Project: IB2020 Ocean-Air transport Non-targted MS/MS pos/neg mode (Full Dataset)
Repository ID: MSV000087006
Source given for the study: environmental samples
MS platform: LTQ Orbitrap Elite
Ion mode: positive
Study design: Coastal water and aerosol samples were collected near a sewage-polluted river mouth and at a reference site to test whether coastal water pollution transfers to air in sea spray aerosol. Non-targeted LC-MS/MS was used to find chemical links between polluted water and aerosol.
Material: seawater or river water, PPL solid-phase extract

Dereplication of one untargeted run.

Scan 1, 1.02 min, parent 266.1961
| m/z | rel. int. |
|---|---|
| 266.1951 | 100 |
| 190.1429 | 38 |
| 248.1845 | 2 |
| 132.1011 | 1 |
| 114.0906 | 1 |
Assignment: Tentative composition C12H28NO5+.
Peak assignments: m/z 190.1429 C9H20NO3+ loss of C3H8O2; m/z 248.1845 C12H26NO4+ loss of H2O; m/z 266.1951 precursor

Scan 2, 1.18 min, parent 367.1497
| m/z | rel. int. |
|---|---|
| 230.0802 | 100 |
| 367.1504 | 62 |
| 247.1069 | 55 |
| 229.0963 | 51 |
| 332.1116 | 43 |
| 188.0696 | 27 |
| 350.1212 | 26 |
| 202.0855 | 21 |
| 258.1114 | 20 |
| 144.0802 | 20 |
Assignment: Tentative: Tryptophan 2-C-mannoside (C17H22N2O7, [M+H]+), NC(Cc1c(C2OC(CO)C(O)C(O)C2O)[nH]c2ccccc12)C(=O)O, or a close isomer.
Peak assignments: m/z 144.0802 C10H10N+; m/z 229.0963 C13H13N2O2+; m/z 230.0802 C13H12NO3+; m/z 247.1069 C13H15N2O3+; m/z 332.1116 C17H18NO6+ loss of H2O + NH3; m/z 350.1212 C17H20NO7+ loss of NH3; m/z 367.1504 precursor

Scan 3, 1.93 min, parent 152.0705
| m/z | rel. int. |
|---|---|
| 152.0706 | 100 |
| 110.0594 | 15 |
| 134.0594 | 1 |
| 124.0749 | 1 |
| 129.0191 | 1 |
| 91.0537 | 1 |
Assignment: Ion formula C8H10NO2+; adduct and structure open.
Peak assignments: m/z 91.0537 C7H7+ loss of CH3NO2; m/z 110.0594 C6H8NO+ loss of C2H2O; m/z 124.0749 C7H10NO+ loss of CO; m/z 134.0594 C8H8NO+ loss of H2O; m/z 152.0706 precursor

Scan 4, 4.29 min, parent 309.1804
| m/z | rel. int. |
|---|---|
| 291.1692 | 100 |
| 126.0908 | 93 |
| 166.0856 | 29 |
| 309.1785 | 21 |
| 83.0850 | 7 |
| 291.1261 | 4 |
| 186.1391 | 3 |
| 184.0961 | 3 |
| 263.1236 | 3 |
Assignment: Ion formula C16H25N2O4+; adduct and structure open.
Peak assignments: m/z 83.0850 C6H11+; m/z 126.0908 C7H12NO+; m/z 166.0856 C9H12NO2+; m/z 291.1692 C16H23N2O3+ loss of H2O; m/z 309.1785 precursor

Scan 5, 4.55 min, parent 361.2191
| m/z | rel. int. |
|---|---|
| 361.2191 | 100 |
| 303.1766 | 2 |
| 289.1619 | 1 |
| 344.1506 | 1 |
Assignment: C16H34NaO7+; most likely C16H34O7 as [M+Na]+. No structure assigned. Class: Organooxygen compounds. This ion alone may not settle the call.
Peak assignments: m/z 303.1766 C13H28NaO6+ loss of C3H6O; m/z 361.2191 precursor

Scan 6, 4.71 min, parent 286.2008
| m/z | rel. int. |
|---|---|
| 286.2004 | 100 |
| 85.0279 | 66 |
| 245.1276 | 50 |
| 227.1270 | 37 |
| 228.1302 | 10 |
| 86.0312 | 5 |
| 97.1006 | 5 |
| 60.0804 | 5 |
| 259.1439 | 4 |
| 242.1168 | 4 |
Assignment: acylcarnitine; CAR 8:1; C15H27NO4; [M+H]+.
Peak assignments: m/z 60.0804 C3H10N+; m/z 85.0279 C4H5O2+; m/z 97.1006 C7H13+; m/z 227.1270 C12H19O4+ loss of C3H9N; m/z 286.2004 precursor

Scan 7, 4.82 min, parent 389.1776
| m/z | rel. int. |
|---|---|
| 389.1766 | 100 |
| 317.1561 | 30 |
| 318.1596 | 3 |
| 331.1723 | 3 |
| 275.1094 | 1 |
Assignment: C16H30NaO9+; most likely C16H30O9 as [M+Na]+. No structure assigned. Class: Carboxylic acids and derivatives.
Peak assignments: m/z 275.1094 C10H20NaO7+; m/z 317.1561 C13H26NaO7+ loss of C3H4O2; m/z 389.1766 precursor
Possible structures for C16H30O9 [M+Na]+ (probability): 0.15 C=COCCOCCOCCOCCOCCOCCOCC(=O)O; 0.85 none of these

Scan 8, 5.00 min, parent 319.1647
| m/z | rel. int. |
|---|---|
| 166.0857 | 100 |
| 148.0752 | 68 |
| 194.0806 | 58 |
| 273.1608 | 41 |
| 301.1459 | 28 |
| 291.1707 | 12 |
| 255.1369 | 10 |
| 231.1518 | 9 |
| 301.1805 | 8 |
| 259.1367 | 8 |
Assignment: C17H23N2O4+; most likely C17H22N2O4 as [M+H]+. No structure assigned.
Peak assignments: m/z 148.0752 C9H10NO+; m/z 166.0857 C9H12NO2+; m/z 194.0806 C10H12NO3+

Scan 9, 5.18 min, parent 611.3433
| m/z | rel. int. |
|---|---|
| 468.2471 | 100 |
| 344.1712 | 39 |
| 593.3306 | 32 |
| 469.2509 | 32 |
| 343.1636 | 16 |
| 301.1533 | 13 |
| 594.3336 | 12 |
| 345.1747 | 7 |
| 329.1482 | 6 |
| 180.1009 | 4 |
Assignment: C33H47N4O7+; most likely C33H46N4O7 as [M+H]+. No structure assigned. Class: Tetrapyrroles and derivatives.
Peak assignments: m/z 301.1533 C17H21N2O3+; m/z 329.1482 C18H21N2O4+; m/z 343.1636 C19H23N2O4+; m/z 344.1712 C19H24N2O4+•; m/z 468.2471 C26H34N3O5+; m/z 593.3306 C33H45N4O6+ loss of H2O
Possible structures for C33H46N4O7 [M+H]+ (probability): 0.06 CCC1C(C=C2NC(Cc3[nH]c(CC4NC(=O)C(C(C)O)=C4C)c(C)c3CCC(=O)O)=C(CCC(=O)O)C2C)NC(=O)C1C; 0.06 CC=C1C(O)NC(Cc2[nH]c(C=c3[nH]c(=C(O)C4NC(=O)C(C)C4CC)c(C)c3CCC(=O)O)c(CCC(=O)O)c2C)C1C; 0.88 none of these

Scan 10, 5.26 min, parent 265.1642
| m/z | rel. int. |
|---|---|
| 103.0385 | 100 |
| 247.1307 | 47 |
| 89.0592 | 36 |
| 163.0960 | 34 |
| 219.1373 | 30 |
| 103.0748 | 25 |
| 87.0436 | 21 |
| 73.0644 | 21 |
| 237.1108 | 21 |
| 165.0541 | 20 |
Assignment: C12H25O6+; most likely C12H24O6 as [M+H]+. No structure assigned.
Peak assignments: m/z 73.0644 C4H9O+; m/z 87.0436 C4H7O2+; m/z 89.0592 C4H9O2+; m/z 103.0385 C4H7O3+; m/z 103.0748 C5H11O2+; m/z 163.0960 C7H15O4+
Possible structures for C12H24O6 [M+H]+ (probability): 0.17 2-[2-[2-(2-butoxyethoxy)ethoxy]ethoxy]acetic acid, CCCCOCCOCCOCCOCC(=O)O; 0.83 none of these

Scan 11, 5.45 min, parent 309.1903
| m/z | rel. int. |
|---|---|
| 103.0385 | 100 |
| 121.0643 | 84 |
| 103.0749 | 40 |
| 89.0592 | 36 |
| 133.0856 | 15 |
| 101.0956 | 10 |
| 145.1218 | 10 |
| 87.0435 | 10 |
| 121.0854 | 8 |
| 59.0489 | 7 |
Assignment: C14H29O7+; most likely C14H28O7 as [M+H]+. No structure assigned.
Peak assignments: m/z 59.0489 C3H7O+; m/z 87.0435 C4H7O2+; m/z 89.0592 C4H9O2+; m/z 101.0956 C6H13O+; m/z 103.0385 C4H7O3+; m/z 103.0749 C5H11O2+; m/z 121.0643 C8H9O+; m/z 121.0854 C5H13O3+; m/z 133.0856 C6H13O3+; m/z 145.1218 C8H17O2+
Possible structures for C14H28O7 [M+H]+ (probability): 0.41 2-[2-[2-[2-(2-butoxyethoxy)ethoxy]ethoxy]ethoxy]acetic acid, CCCCOCCOCCOCCOCCOCC(=O)O; 0.59 none of these

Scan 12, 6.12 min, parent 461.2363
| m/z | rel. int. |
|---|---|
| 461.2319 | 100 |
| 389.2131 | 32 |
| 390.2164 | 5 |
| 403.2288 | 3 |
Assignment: C20H38NaO10+; most likely C20H38O10 as [M+Na]+. No structure assigned. Class: Carboxylic acids and derivatives.
Peak assignments: m/z 389.2131 C17H34NaO8+ loss of C3H4O2; m/z 403.2288 C18H36NaO8+ loss of C2H2O2; m/z 461.2319 precursor
Possible structures for C20H38O10 [M+Na]+ (probability): 0.12 CC(COC(C)COC(C)COC(C)COC(C)COC(C)C(=O)O)OCC(=O)O (in silico); 0.07 C=CCOCCOCCOCCOCCOCCOCCOCCOCCC(=O)O; 0.81 none of these

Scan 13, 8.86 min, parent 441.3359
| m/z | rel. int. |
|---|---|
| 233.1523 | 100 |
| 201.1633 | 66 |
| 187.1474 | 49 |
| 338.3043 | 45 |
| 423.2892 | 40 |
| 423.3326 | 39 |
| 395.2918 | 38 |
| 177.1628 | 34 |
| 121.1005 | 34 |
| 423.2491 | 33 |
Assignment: Ion formula C29H45O3+; adduct and structure open.
Peak assignments: m/z 121.1005 C9H13+; m/z 177.1628 C13H21+; m/z 187.1474 C14H19+; m/z 201.1633 C15H21+; m/z 233.1523 C15H21O2+; m/z 395.2918 C27H39O2+ loss of C2H6O

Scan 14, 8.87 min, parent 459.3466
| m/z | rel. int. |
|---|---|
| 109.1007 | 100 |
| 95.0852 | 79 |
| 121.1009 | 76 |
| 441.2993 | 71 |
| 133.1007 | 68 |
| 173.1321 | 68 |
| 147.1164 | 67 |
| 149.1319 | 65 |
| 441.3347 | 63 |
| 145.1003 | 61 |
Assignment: C29H47O4+; most likely C29H46O4 as [M+H]+. No structure assigned.
Peak assignments: m/z 95.0852 C7H11+; m/z 109.1007 C8H13+; m/z 121.1009 C9H13+; m/z 133.1007 C10H13+; m/z 145.1003 C11H13+; m/z 147.1164 C11H15+; m/z 149.1319 C11H17+; m/z 173.1321 C13H17+; m/z 441.3347 C29H45O3+ loss of H2O

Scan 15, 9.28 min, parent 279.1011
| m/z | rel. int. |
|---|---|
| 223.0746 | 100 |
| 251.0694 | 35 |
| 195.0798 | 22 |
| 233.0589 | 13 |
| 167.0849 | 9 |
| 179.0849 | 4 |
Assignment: Ion formula C18H15O3+; adduct and structure open.
Peak assignments: m/z 167.0849 C13H11+; m/z 195.0798 C14H11O+ loss of C4H4O2; m/z 223.0746 C15H11O2+ loss of C3H4O; m/z 233.0589 C16H9O2+ loss of C2H6O; m/z 251.0694 C16H11O3+ loss of C2H4

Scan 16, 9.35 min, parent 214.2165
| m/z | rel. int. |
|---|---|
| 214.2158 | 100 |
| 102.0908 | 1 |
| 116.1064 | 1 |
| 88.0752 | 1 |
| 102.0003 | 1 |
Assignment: C13H28NO+; most likely C13H27NO as [M+H]+. No structure assigned.
Peak assignments: m/z 88.0752 C4H10NO+; m/z 102.0908 C5H12NO+; m/z 116.1064 C6H14NO+ loss of C7H14; m/z 214.2158 precursor
Possible structures for C13H27NO [M+H]+ (probability): 0.13 N-methyldodecanamide, CCCCCCCCCCCC(=O)NC; 0.10 Tridecanamide, CCCCCCCCCCCCC(N)=O; 0.77 none of these

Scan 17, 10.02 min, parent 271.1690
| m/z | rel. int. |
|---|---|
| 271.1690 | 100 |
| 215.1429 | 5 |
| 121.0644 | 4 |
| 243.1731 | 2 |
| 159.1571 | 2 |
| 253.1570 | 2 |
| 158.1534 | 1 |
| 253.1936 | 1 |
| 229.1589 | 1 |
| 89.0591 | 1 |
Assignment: Ion formula C18H23O2+; adduct and structure open.
Peak assignments: m/z 121.0644 C8H9O+; m/z 215.1429 C15H19O+ loss of C3H4O; m/z 243.1731 C17H23O+ loss of CO; m/z 253.1570 C18H21O+ loss of H2O; m/z 271.1690 precursor

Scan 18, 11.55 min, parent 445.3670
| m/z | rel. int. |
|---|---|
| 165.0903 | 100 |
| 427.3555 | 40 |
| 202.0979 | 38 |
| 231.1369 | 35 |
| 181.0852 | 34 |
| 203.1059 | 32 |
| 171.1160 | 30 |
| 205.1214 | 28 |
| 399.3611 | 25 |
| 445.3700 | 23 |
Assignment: Ion formula C29H49O3+; adduct and structure open.
Peak assignments: m/z 165.0903 C10H13O2+; m/z 171.1160 C13H15+; m/z 181.0852 C10H13O3+; m/z 202.0979 C13H14O2+•; m/z 203.1059 C13H15O2+; m/z 205.1214 C13H17O2+; m/z 231.1369 C15H19O2+; m/z 399.3611 C28H47O+ loss of CH2O2; m/z 427.3555 C29H47O2+ loss of H2O; m/z 445.3700 precursor
